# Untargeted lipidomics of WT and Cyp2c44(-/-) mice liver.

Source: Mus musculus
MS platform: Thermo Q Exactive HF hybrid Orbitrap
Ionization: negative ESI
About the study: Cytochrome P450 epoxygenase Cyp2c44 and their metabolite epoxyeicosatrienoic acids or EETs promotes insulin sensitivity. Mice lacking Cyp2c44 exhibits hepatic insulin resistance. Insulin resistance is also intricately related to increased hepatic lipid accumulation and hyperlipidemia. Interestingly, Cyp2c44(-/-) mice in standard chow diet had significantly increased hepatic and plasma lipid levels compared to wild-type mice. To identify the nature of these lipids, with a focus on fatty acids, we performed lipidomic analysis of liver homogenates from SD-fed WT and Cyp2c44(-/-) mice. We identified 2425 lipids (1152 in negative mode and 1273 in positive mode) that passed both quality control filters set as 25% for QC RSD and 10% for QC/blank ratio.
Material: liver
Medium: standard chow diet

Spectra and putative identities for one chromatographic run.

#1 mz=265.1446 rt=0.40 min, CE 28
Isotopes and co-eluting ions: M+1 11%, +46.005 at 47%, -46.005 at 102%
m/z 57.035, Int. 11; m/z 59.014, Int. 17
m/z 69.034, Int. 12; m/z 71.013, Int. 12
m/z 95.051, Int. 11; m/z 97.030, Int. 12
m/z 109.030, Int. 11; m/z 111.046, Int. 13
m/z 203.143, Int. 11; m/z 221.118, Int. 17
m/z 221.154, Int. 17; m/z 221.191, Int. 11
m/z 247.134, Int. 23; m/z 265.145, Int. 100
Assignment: The ion is C15H21O4-.
Annotated peaks: 265.145 = C15H21O4- (precursor) | 247.134 = C15H19O3- loss of H2O | 221.154 = C14H21O2- loss of CO2 | 221.118 = C13H17O3- loss of C2H4O | 111.046 = C6H7O2- loss of C9H14O2 | 109.030 = C6H5O2- loss of C9H16O2 | 97.030 = C5H5O2- loss of C10H16O2 | 95.051 = C6H7O- loss of C9H14O3 | 71.013 = C3H3O2- loss of C12H18O2 | 69.034 = C4H5O- loss of C11H16O3 | 59.014 = C2H3O2- | 57.035 = C3H5O-

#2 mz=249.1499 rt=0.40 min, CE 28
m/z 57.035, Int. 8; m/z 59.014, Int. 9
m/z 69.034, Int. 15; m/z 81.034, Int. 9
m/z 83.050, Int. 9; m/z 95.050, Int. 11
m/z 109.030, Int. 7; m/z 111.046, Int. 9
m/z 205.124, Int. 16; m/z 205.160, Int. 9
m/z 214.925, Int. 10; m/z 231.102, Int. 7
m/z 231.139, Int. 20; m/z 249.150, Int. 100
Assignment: The ion is C15H21O3-.
Annotated peaks: 249.150 = C15H21O3- (precursor) | 231.139 = C15H19O2- loss of H2O | 205.160 = C14H21O- loss of CO2 | 205.124 = C13H17O2- loss of C2H4O | 111.046 = C6H7O2- loss of C9H14O | 109.030 = C6H5O2- loss of C9H16O | 95.050 = C6H7O- loss of C9H14O2 | 83.050 = C5H7O- loss of C10H14O2 | 81.034 = C5H5O- loss of C10H16O2 | 69.034 = C4H5O- loss of C11H16O2 | 59.014 = C2H3O2- loss of C13H18O | 57.035 = C3H5O- loss of C12H16O2

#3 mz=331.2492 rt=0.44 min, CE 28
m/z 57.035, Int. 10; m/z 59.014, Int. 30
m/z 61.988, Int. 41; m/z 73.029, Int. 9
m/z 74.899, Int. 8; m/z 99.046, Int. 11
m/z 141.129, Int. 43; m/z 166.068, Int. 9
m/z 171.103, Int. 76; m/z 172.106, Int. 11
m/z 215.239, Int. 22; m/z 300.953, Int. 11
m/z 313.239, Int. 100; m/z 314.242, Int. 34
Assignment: The ion is C18H35O5-. Class: Fatty Acyls.
Annotated peaks: 313.239 = C18H33O4- loss of H2O | 215.239 = C14H31O- loss of C4H4O4 | 171.103 = C9H15O3- loss of C9H20O2 | 141.129 = C9H17O- loss of C9H18O4 | 99.046 = C5H7O2- | 73.029 = C3H5O2- | 59.014 = C2H3O2- | 57.035 = C3H5O-

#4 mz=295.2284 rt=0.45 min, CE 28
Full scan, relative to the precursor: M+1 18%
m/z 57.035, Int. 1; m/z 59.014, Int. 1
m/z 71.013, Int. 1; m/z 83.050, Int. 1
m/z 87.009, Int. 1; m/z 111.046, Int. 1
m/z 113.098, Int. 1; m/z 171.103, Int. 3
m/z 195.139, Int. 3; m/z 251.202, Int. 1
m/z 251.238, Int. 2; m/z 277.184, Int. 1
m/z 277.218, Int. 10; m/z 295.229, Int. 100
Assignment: The ion is C18H31O3-. Class: Fatty Acyls.
Annotated peaks: 295.229 = C18H31O3- (precursor) | 277.218 = C18H29O2- loss of H2O | 251.238 = C17H31O- loss of CO2 | 251.202 = C16H27O2- loss of C2H4O | 195.139 = C12H19O2- loss of C6H12O | 171.103 = C9H15O3- loss of C9H16 | 113.098 = C7H13O- loss of C11H18O2 | 111.046 = C6H7O2- loss of C12H24O | 87.009 = C3H3O3- | 83.050 = C5H7O- | 71.013 = C3H3O2- | 59.014 = C2H3O2- | 57.035 = C3H5O-

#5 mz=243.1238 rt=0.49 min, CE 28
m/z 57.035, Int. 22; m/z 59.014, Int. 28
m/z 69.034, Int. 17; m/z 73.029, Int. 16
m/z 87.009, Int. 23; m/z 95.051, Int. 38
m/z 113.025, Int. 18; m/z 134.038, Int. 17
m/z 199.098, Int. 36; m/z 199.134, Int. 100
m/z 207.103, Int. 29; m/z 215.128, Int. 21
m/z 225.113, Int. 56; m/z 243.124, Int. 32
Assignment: The ion is C12H19O5-.
Annotated peaks: 243.124 = C12H19O5- (precursor) | 225.113 = C12H17O4- loss of H2O | 207.103 = C12H15O3- loss of 2 H2O | 199.134 = C11H19O3- loss of CO2 | 199.098 = C10H15O4- loss of C2H4O | 113.025 = C5H5O3- loss of C7H14O2 | 95.051 = C6H7O- loss of C6H12O4 | 87.009 = C3H3O3- loss of C9H16O2 | 73.029 = C3H5O2- loss of C9H14O3 | 69.034 = C4H5O- loss of C8H14O4 | 59.014 = C2H3O2- loss of C10H16O3 | 57.035 = C3H5O- loss of C9H14O4

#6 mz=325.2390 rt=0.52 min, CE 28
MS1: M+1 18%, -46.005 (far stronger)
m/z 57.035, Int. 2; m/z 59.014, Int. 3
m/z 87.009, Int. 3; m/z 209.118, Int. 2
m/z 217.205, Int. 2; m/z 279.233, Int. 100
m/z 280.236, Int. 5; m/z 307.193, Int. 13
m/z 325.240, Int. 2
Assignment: The ion is C19H33O4-.
Annotated peaks: 325.240 = C19H33O4- (precursor) | 279.233 = C18H31O2- loss of CH2O2

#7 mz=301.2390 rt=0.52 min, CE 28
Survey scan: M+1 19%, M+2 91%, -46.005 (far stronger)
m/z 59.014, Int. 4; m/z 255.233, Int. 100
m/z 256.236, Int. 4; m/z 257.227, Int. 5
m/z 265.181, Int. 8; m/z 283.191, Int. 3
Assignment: The ion is C17H33O4-.
Annotated peaks: 255.233 = C16H31O2- loss of CH2O2

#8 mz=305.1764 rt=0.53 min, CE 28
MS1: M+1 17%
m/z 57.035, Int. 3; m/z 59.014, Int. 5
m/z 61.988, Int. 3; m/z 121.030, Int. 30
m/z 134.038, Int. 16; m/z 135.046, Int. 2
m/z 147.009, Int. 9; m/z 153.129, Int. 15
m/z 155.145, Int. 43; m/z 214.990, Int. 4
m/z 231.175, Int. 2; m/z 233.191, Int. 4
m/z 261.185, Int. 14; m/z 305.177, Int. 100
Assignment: Level 3: C18H26O4 | [M-H]- | Decyl hydrogen phthalate or isomer | C(=O)(O)c1ccccc1C(=O)OCCCCCCCCCC Branching and double-bond position are not determined by this spectrum. Belongs to Benzene and substituted derivatives.
Annotated peaks: 305.177 = C18H25O4- (precursor) | 231.175 = C16H23O- loss of C2H2O3 | 155.145 = C10H19O- loss of C8H6O3 | 153.129 = C10H17O- loss of C8H8O3 | 135.046 = C8H7O2- loss of C10H18O2 | 134.038 = C8H6O2-• | 121.030 = C7H5O2- loss of C11H20O2

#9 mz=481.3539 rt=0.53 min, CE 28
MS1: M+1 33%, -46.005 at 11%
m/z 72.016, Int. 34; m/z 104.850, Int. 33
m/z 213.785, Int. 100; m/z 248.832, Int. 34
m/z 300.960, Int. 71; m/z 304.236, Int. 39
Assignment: Not annotated.

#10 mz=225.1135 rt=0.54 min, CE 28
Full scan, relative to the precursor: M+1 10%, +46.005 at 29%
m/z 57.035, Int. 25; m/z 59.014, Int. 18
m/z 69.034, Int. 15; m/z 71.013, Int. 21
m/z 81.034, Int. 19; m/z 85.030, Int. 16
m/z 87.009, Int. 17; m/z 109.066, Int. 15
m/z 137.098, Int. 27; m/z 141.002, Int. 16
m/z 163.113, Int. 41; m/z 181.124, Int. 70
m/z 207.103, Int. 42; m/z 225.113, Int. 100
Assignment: The ion is C12H17O4-.
Annotated peaks: 225.113 = C12H17O4- (precursor) | 207.103 = C12H15O3- loss of H2O | 181.124 = C11H17O2- loss of CO2 | 163.113 = C11H15O- loss of CH2O3 | 137.098 = C9H13O- loss of C3H4O3 | 109.066 = C7H9O- loss of C5H8O3 | 87.009 = C3H3O3- loss of C9H14O | 85.030 = C4H5O2- loss of C8H12O2 | 81.034 = C5H5O- loss of C7H12O3 | 71.013 = C3H3O2- loss of C9H14O2 | 69.034 = C4H5O- loss of C8H12O3 | 59.014 = C2H3O2- loss of C10H14O2 | 57.035 = C3H5O- loss of C9H12O3

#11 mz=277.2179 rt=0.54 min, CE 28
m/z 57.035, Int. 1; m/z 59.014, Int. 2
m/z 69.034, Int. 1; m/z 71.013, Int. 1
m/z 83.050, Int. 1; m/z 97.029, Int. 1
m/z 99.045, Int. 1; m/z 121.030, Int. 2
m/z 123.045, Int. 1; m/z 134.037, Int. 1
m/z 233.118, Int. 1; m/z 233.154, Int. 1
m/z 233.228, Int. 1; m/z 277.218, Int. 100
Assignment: The ion is C18H29O2-.
Annotated peaks: 277.218 = C18H29O2- (precursor) | 233.228 = C17H29- loss of CO2 | 233.154 = C15H21O2- loss of C3H8 | 123.045 = C7H7O2- loss of C11H22 | 121.030 = C7H5O2- loss of C11H24 | 99.045 = C5H7O2- loss of C13H22 | 97.029 = C5H5O2- loss of C13H24 | 83.050 = C5H7O- loss of C13H22O | 71.013 = C3H3O2- | 59.014 = C2H3O2- | 57.035 = C3H5O-

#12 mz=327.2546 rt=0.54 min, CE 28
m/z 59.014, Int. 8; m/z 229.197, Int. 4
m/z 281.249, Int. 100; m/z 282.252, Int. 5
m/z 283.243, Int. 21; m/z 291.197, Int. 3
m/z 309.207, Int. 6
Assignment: The ion is C19H35O4-. Class: Fatty Acyls.
Annotated peaks: 281.249 = C18H33O2- loss of CH2O2 | 229.197 = C17H25- loss of C2H10O4 | 59.014 = C2H3O2-

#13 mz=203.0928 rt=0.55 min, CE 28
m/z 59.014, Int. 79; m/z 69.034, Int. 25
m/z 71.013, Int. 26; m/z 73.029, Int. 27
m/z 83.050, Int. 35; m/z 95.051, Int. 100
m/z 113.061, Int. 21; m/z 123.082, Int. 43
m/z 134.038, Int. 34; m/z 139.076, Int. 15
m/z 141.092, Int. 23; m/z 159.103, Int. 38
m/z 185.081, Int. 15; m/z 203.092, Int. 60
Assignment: The ion is C9H15O5-.
Annotated peaks: 203.092 = C9H15O5- (precursor) | 185.081 = C9H13O4- loss of H2O | 159.103 = C8H15O3- loss of CO2 | 141.092 = C8H13O2- loss of CH2O3 | 139.076 = C8H11O2- loss of CH2O2 + H2O | 134.038 = C8H6O2-• | 123.082 = C8H11O- loss of CH4O4 | 113.061 = C6H9O2- loss of C3H6O3 | 95.051 = C6H7O- loss of C3H8O4 | 83.050 = C5H7O- loss of C4H8O4 | 73.029 = C3H5O2- loss of C6H10O3 | 71.013 = C3H3O2- loss of C6H12O3 | 69.034 = C4H5O- loss of C5H10O4 | 59.014 = C2H3O2- loss of C7H12O3

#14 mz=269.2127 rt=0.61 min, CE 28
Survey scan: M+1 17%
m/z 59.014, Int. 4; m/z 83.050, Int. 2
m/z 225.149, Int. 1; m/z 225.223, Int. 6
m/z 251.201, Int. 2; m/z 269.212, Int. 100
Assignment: The ion is C16H29O3-.
Annotated peaks: 269.212 = C16H29O3- (precursor) | 251.201 = C16H27O2- loss of H2O | 225.223 = C15H29O- loss of CO2 | 83.050 = C5H7O- loss of C11H22O2 | 59.014 = C2H3O2-

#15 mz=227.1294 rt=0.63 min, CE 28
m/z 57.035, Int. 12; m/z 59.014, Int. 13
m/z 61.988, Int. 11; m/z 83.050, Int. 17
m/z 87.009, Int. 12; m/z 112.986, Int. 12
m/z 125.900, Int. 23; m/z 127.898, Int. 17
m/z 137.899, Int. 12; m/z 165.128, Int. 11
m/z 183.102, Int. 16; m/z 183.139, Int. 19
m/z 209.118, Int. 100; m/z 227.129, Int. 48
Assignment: The ion is C12H19O4-.
Annotated peaks: 227.129 = C12H19O4- (precursor) | 209.118 = C12H17O3- loss of H2O | 183.139 = C11H19O2- loss of CO2 | 183.102 = C10H15O3- loss of C2H4O | 165.128 = C11H17O- loss of CH2O3 | 87.009 = C3H3O3- loss of C9H16O | 83.050 = C5H7O- loss of C7H12O3 | 59.014 = C2H3O2- loss of C10H16O2 | 57.035 = C3H5O- loss of C9H14O3

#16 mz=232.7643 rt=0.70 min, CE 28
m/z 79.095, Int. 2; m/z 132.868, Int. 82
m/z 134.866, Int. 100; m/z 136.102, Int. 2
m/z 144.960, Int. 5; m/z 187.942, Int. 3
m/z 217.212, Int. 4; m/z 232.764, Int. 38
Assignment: Unknown.

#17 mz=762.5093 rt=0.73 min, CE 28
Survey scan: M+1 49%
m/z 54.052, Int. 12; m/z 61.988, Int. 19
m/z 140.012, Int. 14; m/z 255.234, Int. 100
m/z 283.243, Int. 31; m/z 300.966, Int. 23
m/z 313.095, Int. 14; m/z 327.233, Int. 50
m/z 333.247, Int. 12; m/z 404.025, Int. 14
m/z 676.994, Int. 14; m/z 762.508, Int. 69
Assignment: phosphatidylethanolamine; PE 16:0_22:6; C43H74NO8P; [M-H]-.
Annotated peaks: 762.508 = C43H73NO8P- (precursor) | 333.247 = C24H31N-• | 327.233 = C22H31O2- | 313.095 = C17H15NO5-• | 283.243 = C21H31- | 255.234 = C16H31O2- | 140.012 = C2H7NO4P-

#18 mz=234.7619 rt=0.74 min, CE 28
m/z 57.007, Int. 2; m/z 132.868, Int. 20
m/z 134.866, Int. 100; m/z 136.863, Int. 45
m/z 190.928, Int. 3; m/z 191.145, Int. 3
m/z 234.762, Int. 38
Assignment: Unknown.

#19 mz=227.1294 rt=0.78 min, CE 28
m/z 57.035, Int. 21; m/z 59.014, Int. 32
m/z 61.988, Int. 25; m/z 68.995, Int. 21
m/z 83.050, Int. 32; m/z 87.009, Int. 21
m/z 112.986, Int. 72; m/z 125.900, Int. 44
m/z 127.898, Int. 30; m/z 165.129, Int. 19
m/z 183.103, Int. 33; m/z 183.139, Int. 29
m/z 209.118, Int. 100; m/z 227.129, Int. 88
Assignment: The ion is C12H19O4-.
Annotated peaks: 227.129 = C12H19O4- (precursor) | 209.118 = C12H17O3- loss of H2O | 183.139 = C11H19O2- loss of CO2 | 183.103 = C10H15O3- loss of C2H4O | 165.129 = C11H17O- loss of CH2O3 | 87.009 = C3H3O3- loss of C9H16O | 83.050 = C5H7O- loss of C7H12O3 | 59.014 = C2H3O2- loss of C10H16O2 | 57.035 = C3H5O- loss of C9H14O3

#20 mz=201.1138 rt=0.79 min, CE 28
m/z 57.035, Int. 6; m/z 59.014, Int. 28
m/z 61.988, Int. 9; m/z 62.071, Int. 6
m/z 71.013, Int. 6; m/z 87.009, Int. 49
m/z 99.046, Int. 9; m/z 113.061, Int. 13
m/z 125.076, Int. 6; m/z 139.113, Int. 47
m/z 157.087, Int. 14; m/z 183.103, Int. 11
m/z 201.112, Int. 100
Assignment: The ion is C10H17O4-.
Annotated peaks: 201.112 = C10H17O4- (precursor) | 183.103 = C10H15O3- loss of H2O | 157.087 = C8H13O3- loss of C2H4O | 139.113 = C9H15O- loss of CH2O3 | 113.061 = C6H9O2- loss of C4H8O2 | 99.046 = C5H7O2- loss of C5H10O2 | 87.009 = C3H3O3- loss of C7H14O | 71.013 = C3H3O2- loss of C7H14O2 | 59.014 = C2H3O2- loss of C8H14O2 | 57.035 = C3H5O- loss of C7H12O3

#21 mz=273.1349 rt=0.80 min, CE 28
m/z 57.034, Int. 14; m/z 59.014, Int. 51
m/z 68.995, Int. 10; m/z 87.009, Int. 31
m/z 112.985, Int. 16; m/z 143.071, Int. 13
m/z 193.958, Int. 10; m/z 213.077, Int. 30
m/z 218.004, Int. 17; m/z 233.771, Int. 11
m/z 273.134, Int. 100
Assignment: The ion is C13H21O6-.
Annotated peaks: 273.134 = C13H21O6- (precursor) | 213.077 = C10H13O5- loss of C3H8O | 143.071 = C7H11O3- loss of C6H10O3 | 87.009 = C3H3O3- loss of C10H18O3 | 59.014 = C2H3O2- | 57.034 = C3H5O-

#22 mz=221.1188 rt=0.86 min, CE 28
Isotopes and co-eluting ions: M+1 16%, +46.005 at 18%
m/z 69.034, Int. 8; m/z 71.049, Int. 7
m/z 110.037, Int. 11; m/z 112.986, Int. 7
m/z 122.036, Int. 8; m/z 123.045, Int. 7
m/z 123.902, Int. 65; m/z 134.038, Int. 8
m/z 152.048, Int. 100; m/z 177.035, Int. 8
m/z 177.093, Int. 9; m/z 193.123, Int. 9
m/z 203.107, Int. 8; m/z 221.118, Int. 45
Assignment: C13H17O3-; most likely C13H18O3 as [M-H]-. No structure assigned.
Annotated peaks: 221.118 = C13H17O3- (precursor) | 193.123 = C12H17O2- loss of CO | 177.093 = C11H13O2- loss of C2H4O | 152.048 = C8H8O3-• | 123.045 = C7H7O2- loss of C6H10O | 110.037 = C6H6O2-• | 71.049 = C4H7O- loss of C9H10O2 | 69.034 = C4H5O- loss of C9H12O2

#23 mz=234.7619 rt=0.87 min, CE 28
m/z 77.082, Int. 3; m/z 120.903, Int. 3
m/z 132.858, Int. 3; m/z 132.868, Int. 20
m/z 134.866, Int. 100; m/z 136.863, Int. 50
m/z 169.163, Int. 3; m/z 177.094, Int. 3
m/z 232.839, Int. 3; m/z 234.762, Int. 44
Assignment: No confident match or formula.

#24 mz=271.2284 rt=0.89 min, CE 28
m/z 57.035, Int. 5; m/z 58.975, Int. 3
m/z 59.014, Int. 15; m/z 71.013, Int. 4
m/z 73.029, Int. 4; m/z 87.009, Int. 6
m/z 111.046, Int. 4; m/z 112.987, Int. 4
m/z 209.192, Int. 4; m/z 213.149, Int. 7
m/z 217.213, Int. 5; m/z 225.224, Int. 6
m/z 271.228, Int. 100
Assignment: The ion is C16H31O3-.
Annotated peaks: 271.228 = C16H31O3- (precursor) | 225.224 = C15H29O- loss of CH2O2 | 209.192 = C14H25O- loss of C2H6O2 | 111.046 = C6H7O2- loss of C10H24O | 87.009 = C3H3O3- loss of C13H28 | 73.029 = C3H5O2- loss of C13H26O | 71.013 = C3H3O2- | 59.014 = C2H3O2- | 57.035 = C3H5O-

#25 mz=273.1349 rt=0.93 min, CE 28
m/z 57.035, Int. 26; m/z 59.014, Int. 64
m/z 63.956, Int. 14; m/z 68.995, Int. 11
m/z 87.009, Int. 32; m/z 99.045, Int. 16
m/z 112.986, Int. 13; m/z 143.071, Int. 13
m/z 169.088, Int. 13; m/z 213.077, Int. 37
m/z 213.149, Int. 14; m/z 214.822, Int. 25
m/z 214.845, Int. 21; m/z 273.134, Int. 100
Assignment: The ion is C13H21O6-.
Annotated peaks: 273.134 = C13H21O6- (precursor) | 213.077 = C10H13O5- loss of C3H8O | 169.088 = C9H13O3- loss of C4H8O3 | 143.071 = C7H11O3- loss of C6H10O3 | 99.045 = C5H7O2- loss of C8H14O4 | 87.009 = C3H3O3- loss of C10H18O3 | 59.014 = C2H3O2- | 57.035 = C3H5O-

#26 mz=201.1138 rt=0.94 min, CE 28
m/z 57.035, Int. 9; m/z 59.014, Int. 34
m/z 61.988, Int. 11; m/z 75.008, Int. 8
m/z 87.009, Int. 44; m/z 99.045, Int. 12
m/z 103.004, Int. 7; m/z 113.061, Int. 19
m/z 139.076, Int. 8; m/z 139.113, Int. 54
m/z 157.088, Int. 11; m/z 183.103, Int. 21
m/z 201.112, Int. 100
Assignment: The ion is C10H17O4-.
Annotated peaks: 201.112 = C10H17O4- (precursor) | 183.103 = C10H15O3- loss of H2O | 157.088 = C8H13O3- loss of C2H4O | 139.113 = C9H15O- loss of CH2O3 | 139.076 = C8H11O2- loss of C2H6O2 | 113.061 = C6H9O2- loss of C4H8O2 | 103.004 = C3H3O4- loss of C7H14 | 99.045 = C5H7O2- loss of C5H10O2 | 87.009 = C3H3O3- loss of C7H14O | 75.008 = C2H3O3- loss of C8H14O | 59.014 = C2H3O2- loss of C8H14O2 | 57.035 = C3H5O- loss of C7H12O3

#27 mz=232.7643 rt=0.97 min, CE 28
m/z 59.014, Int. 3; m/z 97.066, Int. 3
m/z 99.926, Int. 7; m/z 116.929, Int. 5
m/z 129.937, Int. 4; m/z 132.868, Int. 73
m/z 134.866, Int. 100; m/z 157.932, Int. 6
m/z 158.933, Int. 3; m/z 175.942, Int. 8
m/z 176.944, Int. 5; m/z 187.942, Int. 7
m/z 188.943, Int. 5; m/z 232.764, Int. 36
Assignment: Not annotated.

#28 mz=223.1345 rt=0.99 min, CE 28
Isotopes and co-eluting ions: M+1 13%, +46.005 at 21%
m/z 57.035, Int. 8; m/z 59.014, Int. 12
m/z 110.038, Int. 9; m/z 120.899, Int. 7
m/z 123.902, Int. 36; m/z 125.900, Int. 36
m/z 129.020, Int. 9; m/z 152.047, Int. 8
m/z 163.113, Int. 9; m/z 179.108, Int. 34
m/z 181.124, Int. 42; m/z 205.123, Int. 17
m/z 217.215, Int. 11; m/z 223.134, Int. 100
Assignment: The ion is C13H19O3-.
Annotated peaks: 223.134 = C13H19O3- (precursor) | 205.123 = C13H17O2- loss of H2O | 181.124 = C11H17O2- loss of C2H2O | 179.108 = C11H15O2- loss of C2H4O | 163.113 = C11H15O- loss of C2H4O2 | 152.047 = C8H8O3-• | 110.038 = C6H6O2-• | 59.014 = C2H3O2- loss of C11H16O | 57.035 = C3H5O- loss of C10H14O2

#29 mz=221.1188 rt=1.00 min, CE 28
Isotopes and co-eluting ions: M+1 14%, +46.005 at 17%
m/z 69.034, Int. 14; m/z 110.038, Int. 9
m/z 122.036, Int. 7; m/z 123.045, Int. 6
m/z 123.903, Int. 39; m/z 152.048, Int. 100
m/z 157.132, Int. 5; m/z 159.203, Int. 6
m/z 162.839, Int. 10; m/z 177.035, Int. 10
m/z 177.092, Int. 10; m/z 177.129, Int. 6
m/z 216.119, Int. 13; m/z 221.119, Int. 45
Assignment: C13H17O3-; most likely C13H18O3 as [M-H]-. No structure assigned.
Annotated peaks: 221.119 = C13H17O3- (precursor) | 177.129 = C12H17O- loss of CO2 | 177.092 = C11H13O2- loss of C2H4O | 152.048 = C8H8O3-• | 123.045 = C7H7O2- loss of C6H10O

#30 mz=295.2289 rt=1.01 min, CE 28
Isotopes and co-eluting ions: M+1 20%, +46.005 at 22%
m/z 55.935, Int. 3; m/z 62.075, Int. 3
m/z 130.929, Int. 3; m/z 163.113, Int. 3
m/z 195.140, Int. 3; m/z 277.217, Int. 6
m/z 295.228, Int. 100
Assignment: The ion is C18H31O3-. Class: Fatty Acyls.
Annotated peaks: 295.228 = C18H31O3- (precursor) | 277.217 = C18H29O2- loss of H2O | 195.140 = C12H19O2- loss of C6H12O | 163.113 = C11H15O- loss of C7H16O2

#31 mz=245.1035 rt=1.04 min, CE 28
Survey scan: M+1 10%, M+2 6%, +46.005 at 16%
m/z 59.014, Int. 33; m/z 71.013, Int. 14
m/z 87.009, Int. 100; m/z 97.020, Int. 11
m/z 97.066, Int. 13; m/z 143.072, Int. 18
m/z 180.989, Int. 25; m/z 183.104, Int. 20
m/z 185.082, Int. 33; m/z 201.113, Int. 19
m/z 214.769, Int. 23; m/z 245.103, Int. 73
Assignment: The ion is C11H17O6-.
Annotated peaks: 245.103 = C11H17O6- (precursor) | 201.113 = C10H17O4- loss of CO2 | 185.082 = C9H13O4- loss of C2H4O2 | 183.104 = C10H15O3- loss of CH2O3 | 143.072 = C7H11O3- loss of C4H6O3 | 97.066 = C6H9O- loss of C5H8O5 | 87.009 = C3H3O3- loss of C8H14O3 | 71.013 = C3H3O2- loss of C8H14O4 | 59.014 = C2H3O2- loss of C9H14O4

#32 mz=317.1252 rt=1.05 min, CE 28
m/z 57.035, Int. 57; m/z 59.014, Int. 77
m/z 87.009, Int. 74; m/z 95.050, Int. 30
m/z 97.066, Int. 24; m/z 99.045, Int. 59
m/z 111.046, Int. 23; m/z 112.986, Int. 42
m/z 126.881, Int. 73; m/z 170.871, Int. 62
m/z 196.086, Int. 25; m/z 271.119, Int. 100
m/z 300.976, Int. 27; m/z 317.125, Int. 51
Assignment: The ion is C14H21O8-.
Annotated peaks: 317.125 = C14H21O8- (precursor) | 271.119 = C13H19O6- loss of CH2O2 | 111.046 = C6H7O2- | 99.045 = C5H7O2- | 97.066 = C6H9O- | 95.050 = C6H7O- | 87.009 = C3H3O3- | 59.014 = C2H3O2- | 57.035 = C3H5O-

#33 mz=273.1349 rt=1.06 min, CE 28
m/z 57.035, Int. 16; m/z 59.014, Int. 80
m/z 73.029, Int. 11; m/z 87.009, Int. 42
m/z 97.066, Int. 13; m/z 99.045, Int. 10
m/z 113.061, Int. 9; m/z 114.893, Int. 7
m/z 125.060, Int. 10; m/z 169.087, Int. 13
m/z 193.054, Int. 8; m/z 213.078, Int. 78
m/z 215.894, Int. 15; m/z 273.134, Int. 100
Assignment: The ion is C13H21O6-.
Annotated peaks: 273.134 = C13H21O6- (precursor) | 213.078 = C10H13O5- loss of C3H8O | 169.087 = C9H13O3- loss of C4H8O3 | 125.060 = C7H9O2- loss of C6H12O4 | 113.061 = C6H9O2- loss of C7H12O4 | 99.045 = C5H7O2- loss of C8H14O4 | 97.066 = C6H9O- loss of C7H12O5 | 87.009 = C3H3O3- loss of C10H18O3 | 73.029 = C3H5O2- | 59.014 = C2H3O2- | 57.035 = C3H5O-
